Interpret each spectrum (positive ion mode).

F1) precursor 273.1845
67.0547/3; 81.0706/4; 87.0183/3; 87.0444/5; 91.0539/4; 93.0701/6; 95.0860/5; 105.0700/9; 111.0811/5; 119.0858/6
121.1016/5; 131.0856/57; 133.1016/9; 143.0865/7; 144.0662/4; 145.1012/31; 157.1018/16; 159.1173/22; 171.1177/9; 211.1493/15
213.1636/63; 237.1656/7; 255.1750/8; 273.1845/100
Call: Fragments: 213.1636 C16H21+, 145.1012 C11H13+, 131.0856 C10H11+. The ion is C18H25O2+. Retention 3.7 min.
Structure candidates for C18H24O2 [M+H]+, most likely first: 0.09 CC1(CC(=O)O)CCCC2(C)c3ccccc3CCC12 (in silico) | 0.04 COC(=O)C1(C)CCCC2(C)c3ccccc3CCC12 | 0.03 Cc1ccc2c(c1)C1(C)CCCC(C)(C(=O)O)C1CC2 | 0.84 something else

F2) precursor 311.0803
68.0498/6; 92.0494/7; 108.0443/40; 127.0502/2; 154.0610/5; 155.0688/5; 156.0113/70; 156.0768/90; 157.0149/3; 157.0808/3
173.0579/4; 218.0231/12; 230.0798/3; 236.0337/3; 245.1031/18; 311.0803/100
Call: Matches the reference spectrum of Sulfadimethoxine. Formula C12H14N4O4S, ion [M+H]+, structure COc1cc(NS(=O)(=O)c2ccc(N)cc2)nc(OC)n1. Could also be Sulfadoxine (COc1ncnc(NS(=O)(=O)c2ccc(N)cc2)c1OC). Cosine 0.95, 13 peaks. Retention 3.6 min.

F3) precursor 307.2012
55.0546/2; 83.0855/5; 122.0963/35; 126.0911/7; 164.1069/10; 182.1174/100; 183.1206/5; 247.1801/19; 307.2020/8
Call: Tentative composition C17H27N2O3+. Retention 4.1 min.

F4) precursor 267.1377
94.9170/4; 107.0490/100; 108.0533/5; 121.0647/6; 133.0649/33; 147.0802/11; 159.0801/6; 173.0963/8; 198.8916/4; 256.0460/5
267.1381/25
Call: The ion is C18H19O2+. Retention 3.7 min.

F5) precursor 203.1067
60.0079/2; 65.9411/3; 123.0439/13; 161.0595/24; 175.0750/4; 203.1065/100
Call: Peaks explained: 175.0750 C11H11O2+, 161.0595 C10H9O2+, 123.0439 C7H7O2+. The ion is C13H15O2+. Retention 3.7 min.
Structure candidates for C13H16O3 [M+H-H2O]+, most likely first: 0.10 spiro[3,4-dihydrochromene-2,1'-cyclopentane]-4,7-diol, Oc1ccc2c(c1)OC1(CCCC1)CC2O | 0.90 something else

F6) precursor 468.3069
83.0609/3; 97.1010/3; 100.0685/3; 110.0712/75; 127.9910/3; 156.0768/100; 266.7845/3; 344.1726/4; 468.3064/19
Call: Assigned ions: 156.0768 C6H10N3O2+, 110.0712 C5H8N3+. Ion C24H42N3O6+, likely [M+H]+ of C24H41N3O6; structure open. Retention 3.6 min.

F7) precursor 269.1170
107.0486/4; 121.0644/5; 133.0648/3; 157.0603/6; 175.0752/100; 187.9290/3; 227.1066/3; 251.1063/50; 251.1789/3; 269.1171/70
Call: The ion is C17H17O3+. Retention 4.1 min.

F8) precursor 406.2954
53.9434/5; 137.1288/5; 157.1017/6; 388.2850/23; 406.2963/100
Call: The ion is C24H40NO4+. Retention 3.7 min.

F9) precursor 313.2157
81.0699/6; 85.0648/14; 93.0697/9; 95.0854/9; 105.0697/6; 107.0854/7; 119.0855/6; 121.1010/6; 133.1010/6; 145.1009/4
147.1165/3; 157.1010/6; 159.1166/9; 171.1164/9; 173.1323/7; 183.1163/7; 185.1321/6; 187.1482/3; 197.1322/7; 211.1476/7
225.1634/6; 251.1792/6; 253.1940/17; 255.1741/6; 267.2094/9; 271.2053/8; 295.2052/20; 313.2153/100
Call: Fragment formulas: 295.2052 C21H27O+, 253.1940 C19H25+, 171.1164 C13H15+, 159.1166 C12H15+, 95.0854 C7H11+, 85.0648 C5H9O+. The ion is C21H29O2+. Retention 4.1 min.

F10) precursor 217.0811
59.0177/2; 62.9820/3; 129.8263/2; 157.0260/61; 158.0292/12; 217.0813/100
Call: No annotation. Retention 4.0 min.

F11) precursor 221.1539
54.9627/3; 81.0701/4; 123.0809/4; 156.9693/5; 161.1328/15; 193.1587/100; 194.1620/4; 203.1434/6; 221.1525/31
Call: Tentative composition C14H21O2+. Retention 3.8 min.

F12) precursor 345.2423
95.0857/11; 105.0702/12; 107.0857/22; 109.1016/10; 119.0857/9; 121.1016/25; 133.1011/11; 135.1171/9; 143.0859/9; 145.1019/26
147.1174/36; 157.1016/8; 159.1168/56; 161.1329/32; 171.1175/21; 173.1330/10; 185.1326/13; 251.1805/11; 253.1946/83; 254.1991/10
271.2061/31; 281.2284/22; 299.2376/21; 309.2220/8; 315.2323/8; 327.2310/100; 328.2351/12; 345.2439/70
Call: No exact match. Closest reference: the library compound, CC1(C(=O)O)CCCC2(C)C1CCC13CC(CCC21)C1(CO)OC31 ([M+H-H2O]+ 317.2111), shifted by +28.0313 (+C2H4). 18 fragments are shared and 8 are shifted. Ion formula C22H33O3+. The formula is firmer than the structure. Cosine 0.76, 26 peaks. Retention 4.0 min.

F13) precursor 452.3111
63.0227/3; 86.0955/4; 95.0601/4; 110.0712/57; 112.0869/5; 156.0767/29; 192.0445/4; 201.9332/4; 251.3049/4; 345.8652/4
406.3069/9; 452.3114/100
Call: Ion C24H42N3O5+, likely [M+H]+ of C24H41N3O5; structure open. Retention 4.0 min.
Structure candidates for C24H41N3O5 [M+H]+, most likely first: 0.12 O=C(O)CCCCCCCCCCCCCCCCC(=O)NC(Cc1cnc[nH]1)C(=O)O (in silico) | 0.04 O=C(CCCCCCCC1OC1CCCCCCCCO)NC(Cc1cnc[nH]1)C(=O)O (in silico) | 0.84 something else

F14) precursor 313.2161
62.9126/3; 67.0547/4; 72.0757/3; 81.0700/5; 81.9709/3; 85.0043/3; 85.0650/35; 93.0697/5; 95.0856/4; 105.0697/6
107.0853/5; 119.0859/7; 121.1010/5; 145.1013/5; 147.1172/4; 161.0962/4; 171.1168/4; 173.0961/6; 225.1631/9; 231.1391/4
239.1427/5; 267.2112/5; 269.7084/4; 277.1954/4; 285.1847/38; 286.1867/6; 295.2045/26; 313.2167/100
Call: The ion is C21H29O2+. Retention 3.6 min.

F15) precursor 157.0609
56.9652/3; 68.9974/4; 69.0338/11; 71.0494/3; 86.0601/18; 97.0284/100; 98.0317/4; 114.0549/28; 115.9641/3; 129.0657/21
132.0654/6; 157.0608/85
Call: The ion is C6H9N2O3+. May be an in-source fragment. Retention 4.0 min.

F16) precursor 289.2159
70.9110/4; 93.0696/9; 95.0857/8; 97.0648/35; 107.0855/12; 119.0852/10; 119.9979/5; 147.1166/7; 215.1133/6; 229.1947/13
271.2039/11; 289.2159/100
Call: Fragment formulas: 229.1947 C17H25+, 119.0852 C9H11+, 107.0855 C8H11+, 97.0648 C6H9O+. The ion is C19H29O2+. Retention 4.0 min.

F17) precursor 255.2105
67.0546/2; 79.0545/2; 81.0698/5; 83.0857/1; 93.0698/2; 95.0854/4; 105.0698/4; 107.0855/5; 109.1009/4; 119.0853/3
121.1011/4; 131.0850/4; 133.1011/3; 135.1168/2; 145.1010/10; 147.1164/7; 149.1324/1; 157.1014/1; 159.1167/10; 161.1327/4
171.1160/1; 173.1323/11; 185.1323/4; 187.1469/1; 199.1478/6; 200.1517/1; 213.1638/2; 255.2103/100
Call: The ion is C19H27+. Likely class: Steroids and steroid derivatives. Retention 4.0 min.

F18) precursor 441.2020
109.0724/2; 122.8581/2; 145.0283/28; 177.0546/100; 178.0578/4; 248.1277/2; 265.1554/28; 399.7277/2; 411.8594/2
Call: Tentative: Diferuloyl putrescine (C24H28N2O6, [M+H]+), C(CCNC(=O)C=Cc1ccc(O)c(OC)c1)CNC(=O)C=Cc1ccc(O)c(OC)c1, or a close isomer. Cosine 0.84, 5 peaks. Retention 3.8 min.

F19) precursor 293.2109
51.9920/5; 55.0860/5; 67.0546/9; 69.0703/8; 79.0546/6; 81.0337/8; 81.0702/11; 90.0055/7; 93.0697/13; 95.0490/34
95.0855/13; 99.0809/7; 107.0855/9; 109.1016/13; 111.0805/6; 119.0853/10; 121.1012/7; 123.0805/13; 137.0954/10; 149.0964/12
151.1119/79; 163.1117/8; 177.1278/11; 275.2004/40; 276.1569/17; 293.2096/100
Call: The ion is C18H29O3+. Retention 3.8 min.

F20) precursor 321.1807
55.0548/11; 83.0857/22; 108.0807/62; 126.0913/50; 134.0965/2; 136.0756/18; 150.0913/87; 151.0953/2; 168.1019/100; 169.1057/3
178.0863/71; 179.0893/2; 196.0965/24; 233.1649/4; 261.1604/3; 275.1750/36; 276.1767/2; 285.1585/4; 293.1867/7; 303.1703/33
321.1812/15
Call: Ion C17H25N2O4+, likely [M+H]+ of C17H24N2O4; structure open. Retention 3.7 min.

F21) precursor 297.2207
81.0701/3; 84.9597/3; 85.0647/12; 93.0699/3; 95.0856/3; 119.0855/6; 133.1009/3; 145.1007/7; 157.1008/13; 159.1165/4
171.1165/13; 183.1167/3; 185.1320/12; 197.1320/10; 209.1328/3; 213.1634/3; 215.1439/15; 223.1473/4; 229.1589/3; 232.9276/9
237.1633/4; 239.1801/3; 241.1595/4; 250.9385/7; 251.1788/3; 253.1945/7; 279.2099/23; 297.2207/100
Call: The ion is C21H29O+. May be an in-source fragment. Retention 4.0 min.

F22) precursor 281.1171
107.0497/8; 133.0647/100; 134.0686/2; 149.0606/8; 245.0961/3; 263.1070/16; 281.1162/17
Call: The ion is C18H17O3+. Retention 3.6 min.
Structure candidates for C18H18O4 [M+H-H2O]+, most likely first: 0.30 Enterolactone, O=C1OCC(Cc2cccc(O)c2)C1Cc1cccc(O)c1 | 0.70 something else

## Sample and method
Organism: Rattus norvegicus
Instrument: Q Exactive
Method: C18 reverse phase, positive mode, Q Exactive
Material: cecum
Extract: 50% MeOH
Setting: site NY
Title: CMI - SEED - Cecum Metabolomics
Tags: rat, cecum, SEED, CMI
Accession: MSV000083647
